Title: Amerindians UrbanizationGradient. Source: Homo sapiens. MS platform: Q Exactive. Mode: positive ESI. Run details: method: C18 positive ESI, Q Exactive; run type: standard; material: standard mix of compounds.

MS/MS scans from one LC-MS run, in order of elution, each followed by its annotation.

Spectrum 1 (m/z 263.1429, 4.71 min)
58.0657 -> 0.030
79.0544 -> 0.034
89.0601 -> 0.046
90.9768 -> 0.117
91.0544 -> 0.506 [C7H7+]
105.0334 -> 0.058 [C7H5O+]
105.0697 -> 0.032
107.0495 -> 0.039
115.0538 -> 0.032
117.0700 -> 0.255 [C9H9+]
129.0699 -> 1.000 [C10H9+]
131.0853 -> 0.212 [C10H11+]
141.0696 -> 0.113 [C11H9+]
143.0858 -> 0.098 [C11H11+]
147.0802 -> 0.038
157.1010 -> 0.052 [C12H13+]
167.0861 -> 0.104 [C13H11+]
216.0930 -> 0.046
217.1015 -> 0.117 [C17H13+]
219.1190 -> 0.033
245.1324 -> 0.138 [C19H17+]
263.1427 -> 0.170 [C19H19O+ precursor]
-> Composition C19H19O+; not identified further. Confidence 1.00.

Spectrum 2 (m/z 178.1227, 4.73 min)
58.0656 -> 0.191 [C3H8N+]
59.0735 -> 0.018
91.0543 -> 0.113 [C7H7+]
119.0492 -> 0.444 [C8H7O+]
120.0523 -> 0.014
178.1227 -> 1.000 [C11H16NO+ precursor]
-> Composition C11H16NO+; not identified further. Class: Benzene and substituted derivatives. Confidence 1.00.
Ranked candidates for C11H16NO [M]+: (3-formylphenyl)methyl-trimethylazanium, C[N+](C)(C)Cc1cccc(C=O)c1 (31%); (2-formylphenyl)methyl-trimethylazanium, C[N+](C)(C)Cc1ccccc1C=O (27%); trimethyl(phenacyl)azanium, C[N+](C)(C)CC(=O)c1ccccc1 (16%); (4-formylphenyl)methyl-trimethylazanium, C[N+](C)(C)Cc1ccc(C=O)cc1 (4%); something else (22%)

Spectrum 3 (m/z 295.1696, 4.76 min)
91.0543 -> 0.487 [C7H7+]
105.0336 -> 1.000 [C7H5O+]
105.0700 -> 0.081 [C8H9+]
107.0492 -> 0.032
117.0698 -> 0.270 [C9H9+]
129.0699 -> 0.715 [C10H9+]
131.0856 -> 0.502 [C10H11+]
133.0650 -> 0.166 [C9H9O+]
141.0701 -> 0.072 [C11H9+]
143.0856 -> 0.188 [C11H11+]
147.0807 -> 0.058 [C10H11O+]
149.0236 -> 0.396
157.1012 -> 0.100 [C12H13+]
167.0860 -> 0.057 [C13H11+]
245.1328 -> 0.072 [C19H17+]
263.1435 -> 0.176 [C19H19O+]
295.1688 -> 0.136 [C20H23O2+ precursor]
-> Composition C20H23O2+; not identified further. Confidence 0.90.

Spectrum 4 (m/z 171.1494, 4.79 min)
55.0548 -> 0.099 [C4H7+]
69.0703 -> 0.054 [C5H9+]
72.0447 -> 0.544 [C3H6NO+]
83.0857 -> 0.196 [C6H11+]
88.9527 -> 0.516
89.0711 -> 0.876 [C3H9N2O+]
97.1013 -> 0.064 [C7H13+]
106.9633 -> 0.131
107.0855 -> 0.035
124.9737 -> 0.060
126.0916 -> 0.038 [C7H12NO+]
130.9666 -> 0.058
147.9898 -> 0.042
148.9771 -> 0.154
171.1493 -> 1.000 [C9H19N2O+ precursor]
-> Composition C9H19N2O+; not identified further. Confidence 0.96.
Ranked candidates for C9H18N2O [M+H]+: 3-Cyclohexyl-1,1-dimethylurea, CN(C)C(=O)NC1CCCCC1 (37%); something else (63%)

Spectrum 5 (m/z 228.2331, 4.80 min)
55.0548 -> 0.029 [C4H7+]
57.0705 -> 0.124 [C4H9+]
67.0546 -> 0.036 [C5H7+]
81.0704 -> 0.035 [C6H9+]
83.0857 -> 0.039 [C6H11+]
84.9599 -> 0.035
95.0857 -> 0.136 [C7H11+]
97.1009 -> 0.038 [C7H13+]
109.1014 -> 0.127 [C8H13+]
109.9325 -> 0.025
116.1071 -> 0.025 [C6H14NO+]
123.0804 -> 0.036
123.1169 -> 0.029 [C9H15+]
135.1180 -> 0.028
137.8496 -> 0.024
163.0029 -> 0.036
163.9406 -> 0.096
181.9512 -> 0.029
186.1851 -> 0.032 [C11H24NO+]
223.9940 -> 0.025
228.2324 -> 1.000 [C14H30NO+ precursor]
-> Composition C14H30NO+; not identified further. Confidence 0.94.
Ranked candidates for C14H29NO [M+H]+: Tetradecanamide, CCCCCCCCCCCCCC(N)=O (4%); something else (96%)
